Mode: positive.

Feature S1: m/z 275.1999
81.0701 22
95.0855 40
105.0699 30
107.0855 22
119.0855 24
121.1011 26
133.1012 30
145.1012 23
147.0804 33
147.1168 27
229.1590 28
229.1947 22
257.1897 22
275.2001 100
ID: Composition C18H27O2+; not identified further. Likely class: Fatty Acyls. It comes off at 225 s.
Fragment ions: 81.0701 C6H9+; 95.0855 C7H11+; 105.0699 C8H9+; 107.0855 C8H11+; 119.0855 C9H11+; 145.1012 C11H13+; 147.0804 C10H11O+; 147.1168 C11H15+; 229.1590 C16H21O+; 229.1947 C17H25+; 257.1897 C18H25O+; 275.2001 C18H27O2+ (precursor)

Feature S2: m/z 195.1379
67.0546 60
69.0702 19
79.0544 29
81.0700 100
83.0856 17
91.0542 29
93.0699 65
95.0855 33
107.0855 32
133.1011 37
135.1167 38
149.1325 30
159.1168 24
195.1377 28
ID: Composition C12H19O2+; not identified further. It comes off at 226 s.
Fragment ions: 67.0546 C5H7+; 69.0702 C5H9+; 79.0544 C6H7+; 81.0700 C6H9+; 83.0856 C6H11+; 91.0542 C7H7+; 93.0699 C7H9+; 95.0855 C7H11+; 107.0855 C8H11+; 135.1167 C10H15+; 149.1325 C11H17+; 159.1168 C12H15+; 195.1377 C12H19O2+ (precursor)

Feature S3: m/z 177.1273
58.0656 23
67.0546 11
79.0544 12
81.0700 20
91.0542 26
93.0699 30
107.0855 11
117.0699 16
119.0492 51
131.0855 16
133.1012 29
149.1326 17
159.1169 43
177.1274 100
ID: Composition C12H17O+; not identified further. It comes off at 227 s.
Fragment ions: 67.0546 C5H7+; 79.0544 C6H7+; 81.0700 C6H9+; 91.0542 C7H7+; 93.0699 C7H9+; 107.0855 C8H11+; 117.0699 C9H9+; 119.0492 C8H7O+; 131.0855 C10H11+; 149.1326 C11H17+; 159.1169 C12H15+; 177.1274 C12H17O+ (precursor)

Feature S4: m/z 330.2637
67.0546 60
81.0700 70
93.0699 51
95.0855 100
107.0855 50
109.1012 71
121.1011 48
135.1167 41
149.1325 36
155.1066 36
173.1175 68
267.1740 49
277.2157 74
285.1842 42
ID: Likely formula C18H32O4 ([M+NH4]+, ion C18H36NO4+). It comes off at 228 s.
Fragment ions: 67.0546 C5H7+; 81.0700 C6H9+; 93.0699 C7H9+; 95.0855 C7H11+; 107.0855 C8H11+; 109.1012 C8H13+; 135.1167 C10H15+; 149.1325 C11H17+; 155.1066 C9H15O2+; 173.1175 C9H17O3+; 277.2157 C18H29O2+

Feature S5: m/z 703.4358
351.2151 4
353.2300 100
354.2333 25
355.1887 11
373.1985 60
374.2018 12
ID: No annotation. It comes off at 228 s.

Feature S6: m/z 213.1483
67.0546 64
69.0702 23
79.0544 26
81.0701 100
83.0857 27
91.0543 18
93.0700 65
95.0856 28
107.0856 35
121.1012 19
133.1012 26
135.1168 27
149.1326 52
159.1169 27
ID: Composition C12H21O3+; not identified further. It comes off at 229 s.
Fragment ions: 67.0546 C5H7+; 69.0702 C5H9+; 79.0544 C6H7+; 81.0701 C6H9+; 83.0857 C6H11+; 91.0543 C7H7+; 93.0700 C7H9+; 95.0856 C7H11+; 107.0856 C8H11+; 135.1168 C10H15+; 149.1326 C11H17+; 159.1169 C12H15+

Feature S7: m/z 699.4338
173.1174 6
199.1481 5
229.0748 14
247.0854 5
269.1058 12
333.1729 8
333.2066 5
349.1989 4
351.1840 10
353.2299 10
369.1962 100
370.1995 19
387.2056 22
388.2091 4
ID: Unassigned. It comes off at 229 s.

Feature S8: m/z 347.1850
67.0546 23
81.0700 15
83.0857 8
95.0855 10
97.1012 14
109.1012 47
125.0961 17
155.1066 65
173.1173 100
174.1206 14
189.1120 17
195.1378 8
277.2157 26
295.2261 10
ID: Composition C20H27O5+; not identified further. It comes off at 231 s.
Fragment ions: 67.0546 C5H7+; 81.0700 C6H9+; 83.0857 C6H11+; 95.0855 C7H11+; 97.1012 C7H13+; 109.1012 C8H13+; 125.0961 C8H13O+; 155.1066 C9H15O2+; 173.1173 C9H17O3+; 189.1120 C9H17O4+; 195.1378 C12H19O2+

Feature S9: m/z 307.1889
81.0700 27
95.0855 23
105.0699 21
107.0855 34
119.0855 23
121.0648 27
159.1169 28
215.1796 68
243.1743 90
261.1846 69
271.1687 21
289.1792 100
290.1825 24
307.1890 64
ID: Composition C18H27O4+; not identified further. It comes off at 231 s.
Fragment ions: 81.0700 C6H9+; 95.0855 C7H11+; 105.0699 C8H9+; 107.0855 C8H11+; 119.0855 C9H11+; 121.0648 C8H9O+; 159.1169 C12H15+; 215.1796 C16H23+; 243.1743 C17H23O+; 261.1846 C17H25O2+; 271.1687 C18H23O2+; 289.1792 C18H25O3+; 307.1890 C18H27O4+ (precursor)

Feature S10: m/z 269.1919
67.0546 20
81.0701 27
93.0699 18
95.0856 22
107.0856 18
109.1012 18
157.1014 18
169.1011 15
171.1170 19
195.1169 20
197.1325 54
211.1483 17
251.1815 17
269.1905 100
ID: Composition C19H25O+; not identified further. It comes off at 232 s.
Fragment ions: 67.0546 C5H7+; 81.0701 C6H9+; 93.0699 C7H9+; 95.0856 C7H11+; 107.0856 C8H11+; 109.1012 C8H13+; 157.1014 C12H13+; 169.1011 C13H13+; 171.1170 C13H15+; 195.1169 C15H15+; 197.1325 C15H17+; 211.1483 C16H19+; 251.1815 C19H23+; 269.1905 C19H25O+ (precursor)

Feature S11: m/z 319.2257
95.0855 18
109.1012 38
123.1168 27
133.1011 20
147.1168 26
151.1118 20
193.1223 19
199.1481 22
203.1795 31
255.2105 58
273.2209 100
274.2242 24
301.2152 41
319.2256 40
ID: Composition C20H31O3+; not identified further. Likely class: Prenol lipids. It comes off at 233 s.
Fragment ions: 95.0855 C7H11+; 109.1012 C8H13+; 123.1168 C9H15+; 147.1168 C11H15+; 151.1118 C10H15O+; 193.1223 C12H17O2+; 199.1481 C15H19+; 203.1795 C15H23+; 255.2105 C19H27+; 273.2209 C19H29O+; 301.2152 C20H29O2+; 319.2256 C20H31O3+ (precursor)

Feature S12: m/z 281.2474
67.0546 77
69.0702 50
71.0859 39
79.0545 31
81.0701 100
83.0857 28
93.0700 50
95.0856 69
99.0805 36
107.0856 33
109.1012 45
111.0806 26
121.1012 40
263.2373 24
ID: [M+H]+ of C18H32O2. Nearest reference: FA 18:2; the fit is partial. Alternative with the same formula: Chaulmoogric Acid. It comes off at 234 s.
Fragment ions: 67.0546 C5H7+; 69.0702 C5H9+; 71.0859 C5H11+; 79.0545 C6H7+; 81.0701 C6H9+; 83.0857 C6H11+; 93.0700 C7H9+; 95.0856 C7H11+; 99.0805 C6H11O+; 107.0856 C8H11+; 109.1012 C8H13+; 111.0806 C7H11O+

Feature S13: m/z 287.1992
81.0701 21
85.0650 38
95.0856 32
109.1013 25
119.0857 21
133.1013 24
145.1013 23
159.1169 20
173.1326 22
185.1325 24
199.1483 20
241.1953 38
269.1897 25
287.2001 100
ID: Composition C19H27O2+; not identified further. It comes off at 235 s.
Fragment ions: 81.0701 C6H9+; 85.0650 C5H9O+; 95.0856 C7H11+; 109.1013 C8H13+; 119.0857 C9H11+; 145.1013 C11H13+; 159.1169 C12H15+; 173.1326 C13H17+; 185.1325 C14H17+; 199.1483 C15H19+; 241.1953 C18H25+; 269.1897 C19H25O+; 287.2001 C19H27O2+ (precursor)

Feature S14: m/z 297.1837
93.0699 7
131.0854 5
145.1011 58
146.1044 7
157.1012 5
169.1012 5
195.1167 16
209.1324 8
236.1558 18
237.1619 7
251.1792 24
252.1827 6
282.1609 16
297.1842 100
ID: Composition C20H25O2+; not identified further. Likely class: Prenol lipids. It comes off at 236 s.
Fragment ions: 93.0699 C7H9+; 131.0854 C10H11+; 145.1011 C11H13+; 157.1012 C12H13+; 169.1012 C13H13+; 195.1167 C15H15+; 209.1324 C16H17+; 251.1792 C19H23+; 297.1842 C20H25O2+ (precursor)

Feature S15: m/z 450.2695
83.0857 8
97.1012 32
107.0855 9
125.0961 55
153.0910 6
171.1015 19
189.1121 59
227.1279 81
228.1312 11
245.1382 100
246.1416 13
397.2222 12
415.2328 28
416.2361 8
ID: Tentative composition C21H40NO9+. It comes off at 236 s.
Fragment ions: 83.0857 C6H11+; 97.1012 C7H13+; 107.0855 C8H11+; 125.0961 C8H13O+; 153.0910 C9H13O2+; 171.1015 C9H15O3+; 189.1121 C9H17O4+; 227.1279 C12H19O4+; 245.1382 C12H21O5+; 397.2222 C21H33O7+; 415.2328 C21H35O8+

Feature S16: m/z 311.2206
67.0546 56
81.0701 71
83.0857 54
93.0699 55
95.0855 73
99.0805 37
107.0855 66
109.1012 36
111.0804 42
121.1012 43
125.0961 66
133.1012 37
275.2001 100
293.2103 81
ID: Composition C18H31O4+; not identified further. It comes off at 237 s.
Fragment ions: 67.0546 C5H7+; 81.0701 C6H9+; 83.0857 C6H11+; 93.0699 C7H9+; 95.0855 C7H11+; 99.0805 C6H11O+; 107.0855 C8H11+; 109.1012 C8H13+; 111.0804 C7H11O+; 125.0961 C8H13O+; 275.2001 C18H27O2+; 293.2103 C18H29O3+

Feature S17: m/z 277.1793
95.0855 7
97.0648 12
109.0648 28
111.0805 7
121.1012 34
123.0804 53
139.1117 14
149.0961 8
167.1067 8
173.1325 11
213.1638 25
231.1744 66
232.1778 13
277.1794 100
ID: Composition C17H25O3+; not identified further. It comes off at 238 s.
Fragment ions: 95.0855 C7H11+; 97.0648 C6H9O+; 109.0648 C7H9O+; 111.0805 C7H11O+; 123.0804 C8H11O+; 139.1117 C9H15O+; 149.0961 C10H13O+; 167.1067 C10H15O2+; 173.1325 C13H17+; 213.1638 C16H21+; 231.1744 C16H23O+; 277.1794 C17H25O3+ (precursor)

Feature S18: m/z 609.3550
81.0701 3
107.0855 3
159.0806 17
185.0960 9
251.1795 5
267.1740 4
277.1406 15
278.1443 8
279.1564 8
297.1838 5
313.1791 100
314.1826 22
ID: No confident match or formula. It comes off at 240 s.

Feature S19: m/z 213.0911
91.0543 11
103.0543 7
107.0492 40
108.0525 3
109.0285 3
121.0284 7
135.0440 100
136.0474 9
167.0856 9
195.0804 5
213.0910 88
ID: Composition C14H13O2+; not identified further. It comes off at 242 s.
Fragment ions: 91.0543 C7H7+; 103.0543 C8H7+; 107.0492 C7H7O+; 121.0284 C7H5O2+; 135.0440 C8H7O2+; 167.0856 C13H11+; 195.0804 C14H11O+; 213.0910 C14H13O2+ (precursor)

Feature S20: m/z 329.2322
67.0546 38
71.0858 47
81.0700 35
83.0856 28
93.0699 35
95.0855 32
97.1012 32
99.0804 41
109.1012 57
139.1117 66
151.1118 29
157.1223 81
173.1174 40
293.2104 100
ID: Likely formula C18H32O5 ([M+H]+, ion C18H33O5+). It comes off at 244 s.
Fragment ions: 67.0546 C5H7+; 71.0858 C5H11+; 81.0700 C6H9+; 83.0856 C6H11+; 93.0699 C7H9+; 95.0855 C7H11+; 97.1012 C7H13+; 99.0804 C6H11O+; 109.1012 C8H13+; 139.1117 C9H15O+; 151.1118 C10H15O+; 157.1223 C9H17O2+; 173.1174 C9H17O3+; 293.2104 C18H29O3+

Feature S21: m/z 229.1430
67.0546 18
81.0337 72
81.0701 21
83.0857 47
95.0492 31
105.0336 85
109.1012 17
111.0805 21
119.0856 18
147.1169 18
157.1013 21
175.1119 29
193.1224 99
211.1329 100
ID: Composition C12H21O4+; not identified further. It comes off at 244 s.
Fragment ions: 67.0546 C5H7+; 81.0337 C5H5O+; 81.0701 C6H9+; 83.0857 C6H11+; 95.0492 C6H7O+; 105.0336 C7H5O+; 109.1012 C8H13+; 111.0805 C7H11O+; 119.0856 C9H11+; 147.1169 C11H15+; 157.1013 C12H13+; 175.1119 C12H15O+; 193.1224 C12H17O2+; 211.1329 C12H19O3+

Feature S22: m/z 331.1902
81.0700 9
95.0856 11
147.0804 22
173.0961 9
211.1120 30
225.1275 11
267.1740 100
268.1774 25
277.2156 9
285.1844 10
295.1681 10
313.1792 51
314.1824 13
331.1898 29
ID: Composition C20H27O4+; not identified further. It comes off at 246 s.
Fragment ions: 81.0700 C6H9+; 95.0856 C7H11+; 147.0804 C10H11O+; 173.0961 C12H13O+; 211.1120 C15H15O+; 225.1275 C16H17O+; 267.1740 C19H23O+; 285.1844 C19H25O2+; 295.1681 C20H23O2+; 313.1792 C20H25O3+; 331.1898 C20H27O4+ (precursor)

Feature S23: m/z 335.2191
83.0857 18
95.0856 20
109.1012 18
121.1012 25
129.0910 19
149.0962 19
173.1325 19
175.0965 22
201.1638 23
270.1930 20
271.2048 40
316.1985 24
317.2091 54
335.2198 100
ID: Likely formula C20H30O4 ([M+H]+, ion C20H31O4+). It comes off at 247 s.
Possible structures for C20H30O4 [M+H]+ (probability): CC1(C(=O)O)CCCC2(C)C3CCC4CC3(CCC12)CC4C(=O)O, p=0.07; C=CC1(C)CC(O)C2(CCC3C(C)(C(=O)O)CCCC3(C)C2=O)C1, p=0.07; none of these, p=0.86
Fragment ions: 83.0857 C6H11+; 95.0856 C7H11+; 109.1012 C8H13+; 129.0910 C7H13O2+; 149.0962 C10H13O+; 173.1325 C13H17+; 175.0965 C8H15O4+; 201.1638 C15H21+; 271.2048 C19H27O+; 317.2091 C20H29O3+; 335.2198 C20H31O4+ (precursor)

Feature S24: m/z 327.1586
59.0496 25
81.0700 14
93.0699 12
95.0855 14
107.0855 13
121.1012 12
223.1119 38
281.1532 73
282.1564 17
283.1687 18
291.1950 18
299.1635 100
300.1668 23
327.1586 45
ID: Composition C20H23O4+; not identified further. It comes off at 251 s.
Possible structures (probability): CC12CCCC3(C)C1=C(OC2=O)C(=O)c1cc(C(C)(C)O)ccc13 as [M+H]+, p=0.32; Cc1c2c3c(cc(=O)c1C)CCC14C(=O)OC(CC1C)C(C2)C34O as [M+H]+, p=0.06; CC1(C(=O)O)CCCC2(C)C1=C(O)C(=O)c1cc(C(C)(C)O)ccc12 as [M+H-H2O]+, p=0.05; Cc1cc(=O)c(C)c2c3c1CC1C4CC(C)C(CC2)(C(=O)O4)C31O as [M+H]+, p=0.05; none of these, p=0.52
Fragment ions: 59.0496 C3H7O+; 81.0700 C6H9+; 93.0699 C7H9+; 95.0855 C7H11+; 107.0855 C8H11+; 223.1119 C16H15O+; 281.1532 C19H21O2+; 283.1687 C19H23O2+; 299.1635 C19H23O3+; 327.1586 C20H23O4+ (precursor)

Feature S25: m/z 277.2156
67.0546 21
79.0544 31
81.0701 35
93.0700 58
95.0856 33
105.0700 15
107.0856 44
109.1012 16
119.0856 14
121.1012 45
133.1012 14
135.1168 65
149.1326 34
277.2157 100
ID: Composition C18H29O2+; not identified further. Likely class: Fatty Acyls. It comes off at 253 s.
Fragment ions: 67.0546 C5H7+; 79.0544 C6H7+; 81.0701 C6H9+; 93.0700 C7H9+; 95.0856 C7H11+; 105.0700 C8H9+; 107.0856 C8H11+; 109.1012 C8H13+; 119.0856 C9H11+; 135.1168 C10H15+; 149.1326 C11H17+; 277.2157 C18H29O2+ (precursor)

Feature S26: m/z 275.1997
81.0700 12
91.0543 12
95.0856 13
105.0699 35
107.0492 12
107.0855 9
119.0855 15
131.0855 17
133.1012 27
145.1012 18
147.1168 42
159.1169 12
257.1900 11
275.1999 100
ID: Composition C18H27O2+; not identified further. Likely class: Fatty Acyls. It comes off at 254 s.
Fragment ions: 81.0700 C6H9+; 91.0543 C7H7+; 95.0856 C7H11+; 105.0699 C8H9+; 107.0492 C7H7O+; 107.0855 C8H11+; 119.0855 C9H11+; 131.0855 C10H11+; 145.1012 C11H13+; 147.1168 C11H15+; 159.1169 C12H15+; 257.1900 C18H25O+; 275.1999 C18H27O2+ (precursor)

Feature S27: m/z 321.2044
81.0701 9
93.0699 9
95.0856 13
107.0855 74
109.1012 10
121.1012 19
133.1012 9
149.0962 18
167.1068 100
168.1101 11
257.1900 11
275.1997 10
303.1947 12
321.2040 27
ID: Composition C19H29O4+; not identified further. It comes off at 255 s.
Possible structures for C19H28O4 [M+H]+ (probability): CC1(C(=O)O)CCCC2(C)C3CCC4(O)CC3(CCC12)CC4=O, p=0.15; none of these, p=0.85
Fragment ions: 81.0701 C6H9+; 93.0699 C7H9+; 95.0856 C7H11+; 107.0855 C8H11+; 109.1012 C8H13+; 149.0962 C10H13O+; 167.1068 C10H15O2+; 257.1900 C18H25O+; 275.1997 C18H27O2+; 303.1947 C19H27O3+; 321.2040 C19H29O4+ (precursor)

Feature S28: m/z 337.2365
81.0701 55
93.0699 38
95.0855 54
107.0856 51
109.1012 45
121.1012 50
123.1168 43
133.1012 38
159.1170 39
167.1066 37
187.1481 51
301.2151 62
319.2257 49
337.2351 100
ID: Composition C20H33O4+; not identified further. It comes off at 259 s.
Fragment ions: 81.0701 C6H9+; 93.0699 C7H9+; 95.0855 C7H11+; 107.0856 C8H11+; 109.1012 C8H13+; 123.1168 C9H15+; 159.1170 C12H15+; 167.1066 C10H15O2+; 187.1481 C14H19+; 301.2151 C20H29O2+; 319.2257 C20H31O3+; 337.2351 C20H33O4+ (precursor)

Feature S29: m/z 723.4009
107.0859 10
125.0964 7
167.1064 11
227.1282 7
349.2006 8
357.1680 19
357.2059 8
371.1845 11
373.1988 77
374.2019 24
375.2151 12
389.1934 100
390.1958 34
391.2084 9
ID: Not annotated. It comes off at 260 s.

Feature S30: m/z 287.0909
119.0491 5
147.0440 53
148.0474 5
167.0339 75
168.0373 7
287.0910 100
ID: Level 2: Sakuranetin | C16H14O5 | [M+H]+ | COc1cc(O)c2c(c1)OC(c1ccc(O)cc1)CC2=O. It comes off at 261 s.
Fragment ions: 119.0491 C8H7O+; 147.0440 C9H7O2+; 167.0339 C8H7O4+; 287.0910 C16H15O5+ (precursor)

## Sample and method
Sample origin: Mus musculus
Mass spectrometer: Q Exactive
Study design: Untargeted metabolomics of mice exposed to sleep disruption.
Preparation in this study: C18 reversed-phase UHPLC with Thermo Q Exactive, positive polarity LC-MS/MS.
Treatment: sleep disruption (group not specified)
Method: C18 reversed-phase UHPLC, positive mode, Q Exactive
Strain: C57BL/6N
Data set: ONR MouseStudy
